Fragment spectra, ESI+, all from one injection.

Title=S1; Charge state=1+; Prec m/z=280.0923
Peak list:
(86.098, 4.3) C5H12N+
(98.918, 3.9)
(104.108, 35.9) C5H14NO+ choline
(105.111, 3.5)
(146.980, 2.5)
(162.113, 3.2)
(221.019, 83.6) C5H11NaO6P+ (piece *CCOP(=O)([O-])OCC(O)CO)
(222.021, 2.5)
(262.130, 3.7)
(280.092, 100.0) C8H20NNaO6P+ (precursor)
//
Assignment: [M+Na]+ of C8H20NO6P: Glycero-3-phosphocholine, C[N+](C)(C)CCOP(=O)([O-])OCC(O)CO. Class: Glycerophospholipids. tR 0.3 min.
Ranked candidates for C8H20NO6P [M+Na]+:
  Glycero-3-phosphocholine, C[N+](C)(C)CCOP(=O)([O-])OCC(O)CO, p=95%
  other, p=5%

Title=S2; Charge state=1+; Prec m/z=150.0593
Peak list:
(74.991, 2.4)
(84.044, 5.0) C4H6NO+
(84.962, 5.9)
(87.027, 3.2)
(101.018, 2.1)
(102.056, 18.2) C4H8NO2+
(104.054, 98.6) C4H10NS+
(128.024, 7.1)
(133.033, 100.0) C5H9O2S+
(134.035, 4.5)
(135.023, 2.1)
(150.059, 95.4) C5H12NO2S+ (precursor)
//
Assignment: [M+H]+ of C5H11NO2S: Methionine, CSCCC(N)C(=O)O. Class: Carboxylic acids and derivatives. tR 0.4 min.
Ranked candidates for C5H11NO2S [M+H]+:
  Methionine, CSCCC(N)C(=O)O, p=91%
  other, p=9%

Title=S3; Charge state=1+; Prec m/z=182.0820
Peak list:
(91.056, 5.9) C7H7+
(95.050, 2.4)
(118.062, 2.1)
(119.050, 17.7) C8H7O+
(123.045, 37.5) C7H7O2+
(136.076, 100.0) C8H10NO+
(137.079, 4.0)
(147.045, 11.7) C9H7O2+
(165.055, 85.4) C9H9O3+
(166.058, 4.2)
(182.082, 38.2) C9H12NO3+ (precursor)
//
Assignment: Ion formula C9H12NO3+; adduct and structure open. Class: Carboxylic acids and derivatives. tR 0.6 min.

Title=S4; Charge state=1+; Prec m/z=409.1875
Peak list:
(118.066, 5.2) C8H8N+
(132.079, 2.1)
(143.071, 2.1)
(144.083, 5.1) C10H10N+
(146.061, 27.2) C9H8NO+
(159.091, 4.6)
(170.061, 2.9)
(188.042, 2.1)
(188.072, 100.0) C11H10NO2+
(189.073, 11.3)
(205.098, 70.7) C11H13N2O2+
(206.101, 11.2)
//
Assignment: Ion formula C22H25N4O4+; adduct and structure open. Class: Indoles and derivatives. tR 2.9 min.

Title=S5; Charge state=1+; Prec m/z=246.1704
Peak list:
(83.088, 5.2)
(84.955, 3.6)
(85.030, 49.4) C4H5O2+
(85.067, 4.3)
(97.065, 3.3) C6H9O+
(116.071, 4.9) C5H10NO2+
(117.042, 4.7)
(118.932, 3.7)
(123.118, 3.8) C9H15+
(133.993, 5.3)
(146.995, 4.4)
(169.087, 5.1) C9H13O3+
(172.952, 4.2)
(175.004, 5.7)
(187.097, 32.4) C9H15O4+
(188.106, 9.3)
(203.024, 3.6)
(210.941, 3.4)
(223.024, 3.6)
(236.012, 3.3)
(237.090, 4.3)
(246.169, 100.0) C12H24NO4+ (precursor)
//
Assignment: Ion formula C12H24NO4+; adduct and structure open. tR 3.4 min.

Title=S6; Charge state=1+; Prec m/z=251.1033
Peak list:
(88.041, 15.3) C3H6NO2+
(94.066, 43.1) C6H8N+
(116.038, 7.7)
(118.067, 7.1)
(130.051, 12.8) C5H8NO3+
(146.060, 100.0) C9H8NO+
(147.065, 10.5)
(150.055, 15.8) C8H8NO2+
(158.044, 75.0) C6H8NO4+
(162.992, 6.7)
(173.074, 9.8)
(174.055, 53.9) C10H8NO2+
(175.053, 5.8)
(191.068, 14.1)
(192.066, 33.3) C10H10NO3+
(209.095, 11.2) C10H13N2O3+
(222.046, 5.4)
(225.002, 5.8)
(233.105, 5.2)
(234.096, 10.6)
(245.073, 6.7)
(251.104, 28.0) C12H15N2O4+ (precursor)
//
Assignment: [M+H]+ of C12H14N2O4; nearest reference CC(=O)NC(CC(=O)c1ccccc1N)C(=O)O, or a close isomer. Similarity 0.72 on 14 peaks. tR 3.9 min.

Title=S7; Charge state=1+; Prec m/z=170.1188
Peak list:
(79.058, 10.9)
(83.086, 7.8) C6H11+
(97.106, 10.4)
(108.000, 8.5)
(109.065, 100.0) C7H9O+
(110.069, 8.5)
(111.081, 42.3) C7H11O+
(123.077, 12.4)
(124.113, 11.3) C8H14N+
(125.098, 57.3) C8H13O+
(127.076, 10.9) C7H11O2+
(128.032, 8.5)
(142.128, 17.0)
(143.997, 9.1)
(151.037, 8.3)
(152.106, 7.8)
(153.092, 36.8) C9H13O2+
(154.092, 8.7)
(158.063, 7.8)
(159.052, 7.6)
(167.048, 7.9)
(170.116, 39.2)
//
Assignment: Ion formula C9H16NO2+; adduct and structure open. tR 3.9 min.

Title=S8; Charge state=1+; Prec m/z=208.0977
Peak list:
(81.073, 2.5)
(84.960, 6.9)
(91.055, 3.0)
(112.922, 3.0)
(120.082, 100.0) C8H10N+ phenylalanine immonium
(121.085, 5.6)
(149.019, 4.2)
(149.065, 2.5)
(155.997, 3.5)
(157.057, 2.7)
(162.009, 2.5)
(162.093, 52.8) C10H12NO+
(166.088, 69.4) C9H12NO2+
(167.086, 5.5)
(167.955, 2.9)
(168.012, 2.7)
(171.023, 3.1)
(184.987, 4.1)
(193.008, 4.0)
(194.054, 3.7)
(194.938, 2.7)
(208.098, 14.9) C11H14NO3+ (precursor)
//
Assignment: C11H13NO3, seen as [M+H]+. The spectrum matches N-acetylphenylalanine, C(=O)(O)C(Cc1ccccc1)NC(C)=O (MSI level 2). No standard was run, so an isomer is possible. (Organic acids and derivatives > Carboxylic acids and derivatives). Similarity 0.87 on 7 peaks. tR 4.0 min.

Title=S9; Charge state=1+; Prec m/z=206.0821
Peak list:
(86.868, 5.9)
(100.995, 5.3)
(103.053, 7.1)
(114.033, 6.9)
(117.058, 7.6)
(118.066, 44.2) C8H8N+
(120.077, 5.6)
(130.066, 36.1) C9H8N+
(131.067, 6.9)
(132.080, 25.6) C9H10N+
(134.970, 5.3)
(143.068, 7.4)
(144.083, 6.8)
(146.054, 10.4)
(160.077, 21.8) C10H10NO+
(161.001, 5.8)
(161.078, 6.3)
(170.059, 9.1)
(171.061, 10.1)
(188.071, 42.1) C11H10NO2+
(193.956, 4.8)
(206.082, 100.0) C11H12NO3+ (precursor)
//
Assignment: C11H11NO3, [M+H]+: Indolelactic acid or an isomer (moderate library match). [nH]1cc(CC(O)C(=O)O)c2ccccc12. (Organoheterocyclic compounds / Indoles and derivatives). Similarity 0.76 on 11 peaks. tR 4.1 min.

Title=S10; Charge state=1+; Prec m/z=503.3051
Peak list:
(87.044, 8.5) C4H7O2+
(89.061, 100.0) C4H9O2+
(130.039, 3.2)
(131.073, 8.0)
(133.087, 79.4) C6H13O3+
(134.088, 4.2)
(177.111, 36.7)
(178.120, 4.3)
(210.959, 3.9)
(221.095, 3.4)
(221.140, 13.6) C10H21O5+
(223.153, 8.9) C10H23O5+
(265.168, 4.4) C12H25O6+
(283.178, 4.4) C12H27O7+
(309.193, 3.8)
(328.973, 4.2)
(395.927, 4.0)
(415.247, 3.8)
(429.430, 3.8)
(459.282, 6.3) C20H43O11+
(460.056, 3.8)
(503.304, 34.9) C22H47O12+ (precursor)
//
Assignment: Ion formula C22H47O12+; adduct and structure open. Class: Organooxygen compounds. tR 4.2 min.

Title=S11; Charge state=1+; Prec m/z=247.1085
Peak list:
(105.037, 5.4)
(118.067, 11.7) C8H8N+
(130.065, 32.3) C9H8N+
(131.070, 6.9)
(132.081, 18.2) C9H10N+
(143.072, 5.7)
(144.081, 9.1) C10H10N+
(146.060, 21.5) C9H8NO+
(159.093, 70.1) C10H11N2+
(160.095, 15.3)
(170.060, 19.8) C11H8NO+
(187.089, 7.6) C11H11N2O+
(188.072, 100.0) C11H10NO2+
(189.075, 18.9)
(201.104, 85.2) C12H13N2O+
(202.110, 14.7)
(205.095, 28.0)
(206.032, 4.9)
(206.105, 9.4)
(229.099, 11.6) C13H13N2O2+
(230.100, 10.4)
(247.108, 14.5) C13H15N2O3+ (precursor)
//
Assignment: Tentative: N-Acetyltryptophan (C13H14N2O3, [M+H]+), CC(=O)NC(Cc1c[nH]c2ccccc12)C(=O)O, or a close isomer. Class: Organic acids and derivatives / Carboxylic acids and derivatives. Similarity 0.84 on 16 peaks. tR 4.2 min.

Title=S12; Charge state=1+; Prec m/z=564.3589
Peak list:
(87.044, 2.7) C4H7O2+
(89.061, 54.8) C4H9O2+
(132.076, 2.7)
(133.087, 53.7) C6H13O3+
(134.092, 6.4)
(175.098, 2.8) C8H15O4+
(177.113, 25.2) C8H17O4+
(221.142, 6.2)
(234.894, 2.5)
(265.158, 3.7) C19H21O+
(288.924, 2.6)
(309.196, 3.7)
(353.218, 3.2)
(422.970, 2.8)
(441.279, 3.8)
(459.284, 4.8)
(503.291, 3.6)
(547.334, 100.0) C24H51O13+
(548.336, 22.6)
(549.342, 6.0)
(555.291, 3.1)
(564.361, 80.4) C24H54NO13+ (precursor)
//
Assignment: C24H50O13, [M+NH4]+: dodecaethylene glycol or an isomer (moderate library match). OCCOCCOCCOCCOCCOCCOCCOCCOCCOCCOCCOCCO. Class: Organic oxygen compounds > Organooxygen compounds. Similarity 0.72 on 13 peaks. tR 4.3 min.

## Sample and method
Organism: Mus musculus
Acquired on: maXis 4G
Preparation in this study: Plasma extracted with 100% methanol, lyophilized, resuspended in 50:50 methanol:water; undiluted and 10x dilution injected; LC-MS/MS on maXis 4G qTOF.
Setting: germ-free
Dose: undiluted
Material: peripheral blood plasma
Extract: methanol
Study: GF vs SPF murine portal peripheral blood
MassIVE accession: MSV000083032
